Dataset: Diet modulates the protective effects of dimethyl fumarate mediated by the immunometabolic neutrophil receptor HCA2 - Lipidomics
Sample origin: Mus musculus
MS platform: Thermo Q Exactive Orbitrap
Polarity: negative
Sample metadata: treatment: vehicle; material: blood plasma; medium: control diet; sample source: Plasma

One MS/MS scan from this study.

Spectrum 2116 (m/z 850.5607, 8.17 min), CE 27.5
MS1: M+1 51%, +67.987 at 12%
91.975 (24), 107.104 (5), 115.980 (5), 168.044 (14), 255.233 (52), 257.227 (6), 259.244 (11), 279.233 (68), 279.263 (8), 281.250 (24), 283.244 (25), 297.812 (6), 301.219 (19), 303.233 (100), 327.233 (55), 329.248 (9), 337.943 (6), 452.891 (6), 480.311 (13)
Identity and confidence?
Likely formula C46H80NO8P ([M+HCOO]-, ion C47H81NO10P-). Class: Glycerophospholipids. Confidence 0.92.
Peaks: 168.044 C4H11NO4P-; 255.233 C16H31O2-; 257.227 C19H29-; 259.244 C19H31-; 279.233 C18H31O2-; 281.250 C18H33O2-; 283.244 C21H31-; 301.219 C20H29O2-; 303.233 C20H31O2-; 329.248 C22H33O2-
